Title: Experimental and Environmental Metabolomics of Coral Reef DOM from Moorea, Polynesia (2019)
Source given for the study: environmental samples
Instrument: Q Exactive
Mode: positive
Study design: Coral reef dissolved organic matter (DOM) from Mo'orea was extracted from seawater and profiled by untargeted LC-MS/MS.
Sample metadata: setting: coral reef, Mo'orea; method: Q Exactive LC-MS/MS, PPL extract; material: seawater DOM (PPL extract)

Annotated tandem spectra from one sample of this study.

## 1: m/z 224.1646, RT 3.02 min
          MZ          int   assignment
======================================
     87.0441           35
     89.0598           63
     90.0631           29
     91.0543          157 C7H7+ (loss of C6H15NO2)
    100.0838           33
    101.0598           28
    105.0700          492 C8H9+ (loss of C5H13NO2)
    135.0805           44 C9H11O+ (loss of C4H11NO)
    165.0912          999 C10H13O2+ (loss of C3H9N)
    224.1647          745 C13H22NO2+ precursor
Which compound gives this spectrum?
Composition C13H22NO2+; not identified further.

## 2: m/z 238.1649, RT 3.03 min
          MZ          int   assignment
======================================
     87.0442          183 C4H7O2+ (loss of C6H17NO3)
     89.0598          102 C4H9O2+ (loss of C6H15NO3)
    101.0597           12
    115.0754          999 C6H11O2+ (loss of C4H13NO3)
    131.0704           81
    133.0860          194 C6H13O3+ (loss of C4H11NO2)
    151.0965           21
    185.1173           19
    203.1278          237 C10H19O4+ (loss of H2O + NH3)
    221.1388           44 C10H21O5+ (loss of NH3)
Best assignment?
Composition C10H24NO5+; not identified further.

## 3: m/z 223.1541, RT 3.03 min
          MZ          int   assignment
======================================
     81.0701          265 C6H9+ (loss of C4H14O5)
     87.0442          268 C4H7O2+ (loss of C6H16O3)
     89.0598          999 C4H9O2+ (loss of C6H14O3)
     99.0805          792 C6H11O+ (loss of C4H12O4)
    107.0704          321 C4H11O3+ (loss of C6H12O2)
    117.0910          104 C6H13O2+ (loss of C4H10O3)
    175.1330           38 C9H19O3+ (loss of CH4O2)
    187.1329           44
    205.1436           35 C10H21O4+ (loss of H2O)
    223.1543          170 C10H23O5+ precursor
Best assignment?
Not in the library, but it fragments like 2,2'-(Oxydimethanediyl)bis(2-ethylpropane-1,3-diol) (CCC(CO)(CO)COCC(CC)(CO)CO) offset by -28.0313 = -C2H4. That gives C10H22O5 ([M+H]+). The link is tentative.

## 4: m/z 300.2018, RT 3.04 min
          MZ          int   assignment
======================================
     87.0442           86    C4H7O2+
     89.0598          999    C4H9O2+
     99.0442           25
    107.0704           19
    117.0547           61 C5H9O3+ (loss of C7H21NO4)
    133.0860          631 C6H13O3+ (loss of C6H17NO4)
    177.1123          175
    195.1228           44 C8H19O5+ (loss of C4H11NO2)
    239.1490           43 C10H23O6+ (loss of C2H7NO)
    283.1755          529 C12H27O7+ (loss of NH3)
What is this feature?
Hexaethylene glycol, OCCOCCOCCOCCOCCOCCO; C12H26O7, [M+NH4]+. No standard was run. Likely class: Organooxygen compounds.
Possible structures for C12H26O7 [M+NH4]+ (probability): Hexaethylene glycol, OCCOCCOCCOCCOCCOCCO (0.94) | something else (0.06)

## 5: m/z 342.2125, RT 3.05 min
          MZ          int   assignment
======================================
     87.0442          999    C4H7O2+
     89.0599          192    C4H9O2+
     99.0442          548    C5H7O2+
    103.0391          161    C4H7O3+
    113.0234          136    C5H5O3+
    117.0548          144    C5H9O3+
    131.0341           95    C5H7O4+
    131.0704          232   C6H11O3+
    133.0861           95   C6H13O3+
    219.1227           71
Best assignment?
Ion C14H32NO8+, likely [M+NH4]+ of C14H28O8; structure open.
Possible structures for C14H28O8 [M+NH4]+ (probability): formylmethyl hexaethylene glycol, O=CCOCCOCCOCCOCCOCCOCCO (0.12) | O=C(O)CCCOCCOCCOCCOCCOCCO (in silico) (0.04) | 1,4,7,10,13,16-hexaoxacycloicosane-18,19-diol, OC1COCCOCCOCCOCCOCCOCC1O (0.04) | something else (0.80)

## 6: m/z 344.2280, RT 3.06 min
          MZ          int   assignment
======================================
     87.0442           37
     89.0598          999    C4H9O2+
     99.0441           19
    131.0703           12
    133.0860          724   C6H13O3+
    177.1123          166 C8H17O4+ (loss of C6H17NO4)
    221.1385           26
    239.1491           35
    283.1754           34
    327.2017          371 C14H31O8+ (loss of NH3)
What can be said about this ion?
heptaethylene glycol, OCCOCCOCCOCCOCCOCCOCCO; C14H30O8, [M+NH4]+. No standard was run. Likely class: Organooxygen compounds.
Possible structures for C14H30O8 [M+NH4]+ (probability): heptaethylene glycol, OCCOCCOCCOCCOCCOCCOCCO (0.96) | something else (0.04)

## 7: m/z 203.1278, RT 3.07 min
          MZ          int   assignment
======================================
     87.0442          999 C4H7O2+ (loss of C6H12O2)
     89.0598          333 C4H9O2+ (loss of C6H10O2)
     95.0857           54 C7H11+ (loss of C3H8O4)
     99.0442           80 C5H7O2+ (loss of C5H12O2)
    101.0599           60 C5H9O2+ (loss of C5H10O2)
    115.0755          239 C6H11O2+ (loss of C4H8O2)
    131.0704           79 C6H11O3+ (loss of C4H8O)
    133.0860          173 C6H13O3+ (loss of C4H6O)
    139.0755           88 C8H11O2+ (loss of C2H8O2)
    158.1176           48
Best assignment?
Composition C10H19O4+; not identified further. Possibly formed in the source.

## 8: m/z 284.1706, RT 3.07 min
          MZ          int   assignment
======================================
     87.0442           60 C4H7O2+ (loss of C7H19NO5)
     89.0598          999 C4H9O2+ (loss of C7H17NO5)
     99.0442          124 C5H7O2+ (loss of C6H19NO5)
    103.0391           80 C4H7O3+ (loss of C7H19NO4)
    117.0547          157 C5H9O3+ (loss of C6H17NO4)
    133.0860          758 C6H13O3+ (loss of C5H13NO4)
    151.0967           66 C6H15O4+ (loss of C5H11NO3)
    177.1123          124 C8H17O4+ (loss of C3H9NO3)
    239.1492          928 C10H23O6+ (loss of CH3NO)
    267.1442          181 C11H23O7+ (loss of NH3)
What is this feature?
Ion C11H26NO7+, likely [M+NH4]+ of C11H22O7; structure open.
Possible structures for C11H22O7 [M+NH4]+ (probability): O=COCCOCCOCCOCCOCCO (in silico) (0.21) | something else (0.79)

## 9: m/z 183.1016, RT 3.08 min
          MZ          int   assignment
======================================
     93.0700          218 C7H9+ (loss of C3H6O3)
     95.0856          259 C7H11+ (loss of C3H4O3)
     97.0649          222 C6H9O+ (loss of C4H6O2)
     99.0441          999 C5H7O2+ (loss of C5H8O)
    123.0805          459 C8H11O+ (loss of C2H4O2)
    125.0598          598 C7H9O2+ (loss of C3H6O)
    137.0962          432 C9H13O+ (loss of CH2O2)
    155.1068          299 C9H15O2+ (loss of CO)
    165.0912          599 C10H13O2+ (loss of H2O)
    183.1017          608 C10H15O3+ precursor
What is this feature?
Composition C10H15O3+; not identified further.

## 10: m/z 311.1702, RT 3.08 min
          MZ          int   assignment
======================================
     87.0440           27
     89.0599          208    C4H9O2+
     99.0442          999    C5H7O2+
    103.0391           29
    117.0548          253 C5H9O3+ (loss of C8H18O5)
    133.0861           89 C6H13O3+ (loss of C7H14O5)
    151.0967           77 C6H15O4+ (loss of C7H12O4)
    161.0811          143 C7H13O4+ (loss of C6H14O4)
    195.1228           45 C8H19O5+ (loss of C5H8O3)
    205.1073           69 C9H17O5+ (loss of C4H10O3)
Which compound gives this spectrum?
Ion C13H27O8+, likely [M+H]+ of C13H26O8; structure open.
Possible structures for C13H26O8 [M+H]+ (probability): O=C(O)CCOCCOCCOCCOCCOCCO (0.18) | O=C(CCOCCOCCOCCOCCO)OCCO (in silico) (0.08) | O=C(CCOCCOCCOCCO)OCCOCCO (in silico) (0.03) | something else (0.71)

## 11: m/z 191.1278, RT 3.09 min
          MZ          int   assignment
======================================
     75.0444          692 C3H7O2+ (loss of C6H12O2)
     79.0546           45 C6H7+ (loss of C3H12O4)
     85.0650           49 C5H9O+ (loss of C4H10O3)
     87.0806           59 C5H11O+ (loss of C4H8O3)
     97.0649          608 C6H9O+ (loss of C3H10O3)
     99.0441           48 C5H7O2+ (loss of C4H12O2)
    115.0755          999 C6H11O2+ (loss of C3H8O2)
    117.0549           47 C5H9O3+ (loss of C4H10O)
    117.0913           67 C6H13O2+ (loss of C3H6O2)
    145.1014           39
Identity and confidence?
Composition C9H19O4+; not identified further.

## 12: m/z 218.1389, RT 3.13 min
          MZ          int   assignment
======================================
     99.0441          268 C5H7O2+ (loss of C5H13NO2)
    123.0805           61 C8H11O+ (loss of C2H9NO3)
    125.0598           33
    127.0754           65 C7H11O2+ (loss of C3H9NO2)
    137.0962           62 C9H13O+ (loss of CH7NO3)
    141.0911           44 C8H13O2+ (loss of C2H7NO2)
    147.0806           29
    155.1068          124 C9H15O2+ (loss of CH5NO2)
    165.0912          248 C10H13O2+ (loss of 2 H2O + NH3)
    183.1017          999 C10H15O3+ (loss of H2O + NH3)
Which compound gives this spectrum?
Composition C10H20NO4+; not identified further.

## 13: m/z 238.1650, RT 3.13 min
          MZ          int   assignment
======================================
     87.0442          182 C4H7O2+ (loss of C6H17NO3)
     89.0598          101 C4H9O2+ (loss of C6H15NO3)
    115.0755          999 C6H11O2+ (loss of C4H13NO3)
    117.0912           13
    131.0704           86
    133.0860          196 C6H13O3+ (loss of C4H11NO2)
    151.0966           24
    185.1175           19
    203.1279          237 C10H19O4+ (loss of H2O + NH3)
    221.1386           50 C10H21O5+ (loss of NH3)
Which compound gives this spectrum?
Composition C10H24NO5+; not identified further. Likely class: Organooxygen compounds.

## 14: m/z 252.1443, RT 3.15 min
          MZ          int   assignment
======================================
     87.0442          341 C4H7O2+ (loss of C6H15NO4)
     89.0598          217 C4H9O2+ (loss of C6H13NO4)
    101.0598          215 C5H9O2+ (loss of C5H13NO4)
    103.0391          486 C4H7O3+ (loss of C6H15NO3)
    107.0704          175 C4H11O3+ (loss of C6H11NO3)
    115.0755          999 C6H11O2+ (loss of C4H11NO4)
    147.0653          193 C6H11O4+ (loss of C4H11NO2)
    173.0811          124 C8H13O4+ (loss of C2H9NO2)
    217.1074          652 C10H17O5+ (loss of H2O + NH3)
    235.1178          158 C10H19O6+ (loss of NH3)
What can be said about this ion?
Composition C10H22NO6+; not identified further.

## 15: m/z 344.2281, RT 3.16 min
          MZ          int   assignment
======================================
     87.0442           34
     89.0598          999    C4H9O2+
    131.0703           13
    133.0860          725   C6H13O3+
    177.1122          174 C8H17O4+ (loss of C6H17NO4)
    195.1227           15
    221.1385           30
    239.1491           35
    283.1753           39
    327.2016          400 C14H31O8+ (loss of NH3)
Identity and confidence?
heptaethylene glycol, OCCOCCOCCOCCOCCOCCOCCO; C14H30O8, [M+NH4]+. No standard was run.
Possible structures for C14H30O8 [M+NH4]+ (probability): heptaethylene glycol, OCCOCCOCCOCCOCCOCCOCCO (0.96) | something else (0.04)

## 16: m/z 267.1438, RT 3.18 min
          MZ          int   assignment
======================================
     87.0442          104 C4H7O2+ (loss of C7H16O5)
     89.0598          580 C4H9O2+ (loss of C7H14O5)
     99.0440           76 C5H7O2+ (loss of C6H16O5)
    103.0390          189 C4H7O3+ (loss of C7H16O4)
    115.0754          140 C6H11O2+ (loss of C5H12O5)
    117.0546          999 C5H9O3+ (loss of C6H14O4)
    133.0860          296 C6H13O3+ (loss of C5H10O4)
    231.1382           44
    239.1493           64 C10H23O6+ (loss of CO)
    249.1501           52
What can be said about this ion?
Ion C11H23O7+, likely [M+H]+ of C11H22O7; structure open. Likely class: Carboxylic acids and derivatives.
Possible structures for C11H22O7 [M+H]+ (probability): COC(=O)COCCOCCOCCOCCO (0.37) | something else (0.63)

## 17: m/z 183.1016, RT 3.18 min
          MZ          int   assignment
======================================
     93.0699          256 C7H9+ (loss of C3H6O3)
     95.0855          256 C7H11+ (loss of C3H4O3)
     97.0648          278 C6H9O+ (loss of C4H6O2)
     99.0441          999 C5H7O2+ (loss of C5H8O)
    123.0805          430 C8H11O+ (loss of C2H4O2)
    125.0597          635 C7H9O2+ (loss of C3H6O)
    137.0961          448 C9H13O+ (loss of CH2O2)
    155.1067          280 C9H15O2+ (loss of CO)
    165.0911          629 C10H13O2+ (loss of H2O)
    183.1016          606 C10H15O3+ precursor
Identity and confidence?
Composition C10H15O3+; not identified further.

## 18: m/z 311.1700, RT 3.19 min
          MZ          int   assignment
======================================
     89.0598          202    C4H9O2+
     99.0441          999    C5H7O2+
    103.0392           16
    117.0547          557 C5H9O3+ (loss of C8H18O5)
    133.0859          103 C6H13O3+ (loss of C7H14O5)
    151.0966           49 C6H15O4+ (loss of C7H12O4)
    161.0810          108 C7H13O4+ (loss of C6H14O4)
    195.1230           40 C8H19O5+ (loss of C5H8O3)
    205.1072           74 C9H17O5+ (loss of C4H10O3)
    239.1488           30
What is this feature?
Ion formula probably C13H27O8+.

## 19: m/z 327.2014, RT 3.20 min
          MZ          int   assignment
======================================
     87.0442           29
     89.0598          999    C4H9O2+
     98.9842           13
    107.0704           20
    133.0860          592 C6H13O3+ (loss of C8H18O5)
    177.1123          108 C8H17O4+ (loss of C6H14O4)
    221.1382           13
    239.1490           18
    283.1753           21
    327.2018           83 C14H31O8+ precursor
Identity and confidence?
Composition C14H31O8+; not identified further.

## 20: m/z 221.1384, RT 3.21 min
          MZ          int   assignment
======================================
     87.0442          149 C4H7O2+ (loss of C6H14O3)
     89.0598          102 C4H9O2+ (loss of C6H12O3)
    115.0754          999 C6H11O2+ (loss of C4H10O3)
    131.0703           43 C6H11O3+ (loss of C4H10O2)
    133.0859           97 C6H13O3+ (loss of C4H8O2)
    151.0965           20
    203.1277           25
Annotation?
Ion C10H21O5+, likely [M+H]+ of C10H20O5; structure open. Likely class: Organooxygen compounds.
Possible structures for C10H20O5 [M+H]+ (probability): 4-[2-[2-(2-hydroxyethoxy)ethoxy]ethoxy]butan-2-one, CC(=O)CCOCCOCCOCCO (0.46) | 2-[2-[2-(2-ethenoxyethoxy)ethoxy]ethoxy]ethanol, C=COCCOCCOCCOCCO (0.09) | something else (0.45)

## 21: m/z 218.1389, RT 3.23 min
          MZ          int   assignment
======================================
     95.0856           33
     99.0441          287 C5H7O2+ (loss of C5H13NO2)
    123.0805           77 C8H11O+ (loss of C2H9NO3)
    125.0598           38
    127.0754           66 C7H11O2+ (loss of C3H9NO2)
    137.0962           69 C9H13O+ (loss of CH7NO3)
    141.0911           54 C8H13O2+ (loss of C2H7NO2)
    155.1067          143 C9H15O2+ (loss of CH5NO2)
    165.0912          263 C10H13O2+ (loss of 2 H2O + NH3)
    183.1017          999 C10H15O3+ (loss of H2O + NH3)
Best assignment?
Ion C10H20NO4+, likely [M+NH4]+ of C10H16O4; structure open.
Possible structures for C10H16O4 [M+NH4]+ (probability): 6,9-dioxo-decanoic acid, CC(=O)CCC(=O)CCCCC(=O)O (0.22) | something else (0.78)

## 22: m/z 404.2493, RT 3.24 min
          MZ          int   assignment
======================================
     87.0442          999    C4H7O2+
     89.0598          158    C4H9O2+
     95.0492           34
    113.0598          109    C6H9O2+
    131.0704          147   C6H11O3+
    133.0860          117   C6H13O3+
    157.0861           34
    175.0967          102   C8H15O4+
    219.1230           28
    351.2016           55 C16H31O8+ (loss of 2 H2O + NH3)
What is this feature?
Composition C16H38NO10+; not identified further. Another ion of the same compound would help confirm this.

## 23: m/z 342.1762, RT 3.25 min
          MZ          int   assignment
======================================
     87.0442          435    C4H7O2+
     89.0598          220    C4H9O2+
     99.0442          999    C5H7O2+
    103.0391          287    C4H7O3+
    113.0234          210    C5H5O3+
    117.0547          193    C5H9O3+
    131.0340          142    C5H7O4+
    133.0861          109   C6H13O3+
    161.0811           96 C7H13O4+ (loss of C6H15NO5)
    175.0603          109 C7H11O5+ (loss of C6H17NO4)
What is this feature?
Ion C13H28NO9+, likely [M+NH4]+ of C13H24O9; structure open.

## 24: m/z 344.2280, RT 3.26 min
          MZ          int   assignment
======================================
     87.0442           31
     89.0598          999    C4H9O2+
    131.0703           12
    133.0860          743   C6H13O3+
    177.1122          172 C8H17O4+ (loss of C6H17NO4)
    195.1227           13
    221.1385           29
    239.1490           34
    283.1753           36
    327.2016          394 C14H31O8+ (loss of NH3)
Which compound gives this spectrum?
heptaethylene glycol, OCCOCCOCCOCCOCCOCCOCCO; C14H30O8, [M+NH4]+. No standard was run.
Possible structures for C14H30O8 [M+NH4]+ (probability): heptaethylene glycol, OCCOCCOCCOCCOCCOCCOCCO (0.96) | something else (0.04)

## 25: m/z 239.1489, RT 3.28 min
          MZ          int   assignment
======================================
     87.0442          271 C4H7O2+ (loss of C6H16O4)
     89.0598          999 C4H9O2+ (loss of C6H14O4)
    105.0336          135 C7H5O+ (loss of C3H18O5)
    115.0755          287 C6H11O2+ (loss of C4H12O4)
    116.0788          400
    133.0860          474 C6H13O3+ (loss of C4H10O3)
    134.0892           74
    163.0755          122
    204.1314          164
    239.1485           84 C10H23O6+ precursor
Which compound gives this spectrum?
Ion C10H23O6+, likely [M+H]+ of C10H22O6; structure open.
Possible structures for C10H22O6 [M+H]+ (probability): pentaethylene glycol, OCCOCCOCCOCCOCCO (0.35) | something else (0.65)

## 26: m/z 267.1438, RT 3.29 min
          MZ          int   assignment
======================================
     87.0442           51 C4H7O2+ (loss of C7H16O5)
     89.0598          999 C4H9O2+ (loss of C7H14O5)
     99.0443           55 C5H7O2+ (loss of C6H16O5)
    103.0389           53 C4H7O3+ (loss of C7H16O4)
    117.0547          810 C5H9O3+ (loss of C6H14O4)
    133.0860          545 C6H13O3+ (loss of C5H10O4)
    151.0968           49 C6H15O4+ (loss of C5H8O3)
    177.1122           49 C8H17O4+ (loss of C3H6O3)
    239.1495          172 C10H23O6+ (loss of CO)
    249.1498           45
Best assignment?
Ion C11H23O7+, likely [M+H]+ of C11H22O7; structure open.
Possible structures for C11H22O7 [M+H]+ (probability): O=COCCOCCOCCOCCOCCO (in silico) (0.11) | something else (0.89)

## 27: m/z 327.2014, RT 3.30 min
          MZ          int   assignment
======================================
     87.0443           30
     89.0598          999    C4H9O2+
    107.0701           11
    133.0860          575 C6H13O3+ (loss of C8H18O5)
    177.1122          107 C8H17O4+ (loss of C6H14O4)
    221.1385           11
    239.1492           17
    283.1748           19
    327.2017           84 C14H31O8+ precursor
Best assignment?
Composition C14H31O8+; not identified further. Likely class: Organooxygen compounds.

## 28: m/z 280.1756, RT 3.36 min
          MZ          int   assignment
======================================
     87.0443          131 C4H7O2+ (loss of C8H19NO4)
     88.0759           79
     99.0444           39
    101.0598           53 C5H9O2+ (loss of C7H17NO4)
    115.0755          999 C6H11O2+ (loss of C6H15NO4)
    133.0860           39
    153.0907           48 C9H13O2+ (loss of C3H13NO4)
    173.0810           94
    174.1490           51 C9H20NO2+ (loss of C3H6O4)
    217.1064          181 C10H17O5+ (loss of C2H9NO)
Best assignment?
Ion C12H26NO6+, likely [M+NH4]+ of C12H22O6; structure open.

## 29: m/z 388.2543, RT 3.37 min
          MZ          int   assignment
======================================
     87.0442           54    C4H7O2+
     89.0598          999    C4H9O2+
     99.0441           46    C5H7O2+
    131.0703           21
    133.0860          718   C6H13O3+
    177.1122          198   C8H17O4+
    221.1385           31
    283.1753           37
    327.2017           32
    371.2278          303 C16H35O9+ (loss of NH3)
Identity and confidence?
Octaethylene glycol, OCCOCCOCCOCCOCCOCCOCCOCCO; C16H34O9, [M+NH4]+. No standard was run. Likely class: Organooxygen compounds.
Possible structures for C16H34O9 [M+NH4]+ (probability): Octaethylene glycol, OCCOCCOCCOCCOCCOCCOCCOCCO (0.91) | something else (0.09)

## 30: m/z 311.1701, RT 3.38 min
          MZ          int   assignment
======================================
     87.0441           37
     89.0599          138    C4H9O2+
     99.0442          999    C5H7O2+
    103.0392           69    C4H7O3+
    115.0752           38
    117.0547          177 C5H9O3+ (loss of C8H18O5)
    133.0861           79 C6H13O3+ (loss of C7H14O5)
    151.0968           15
    161.0812           64 C7H13O4+ (loss of C6H14O4)
    195.1226           41 C8H19O5+ (loss of C5H8O3)
Annotation?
Ion C13H27O8+, likely [M+H]+ of C13H26O8; structure open.
Possible structures for C13H26O8 [M+H]+ (probability): O=C(O)CCOCCOCCOCCOCCOCCO (0.18) | O=C(CCOCCOCCOCCOCCO)OCCO (in silico) (0.08) | O=C(CCOCCOCCOCCO)OCCOCCO (in silico) (0.03) | something else (0.71)
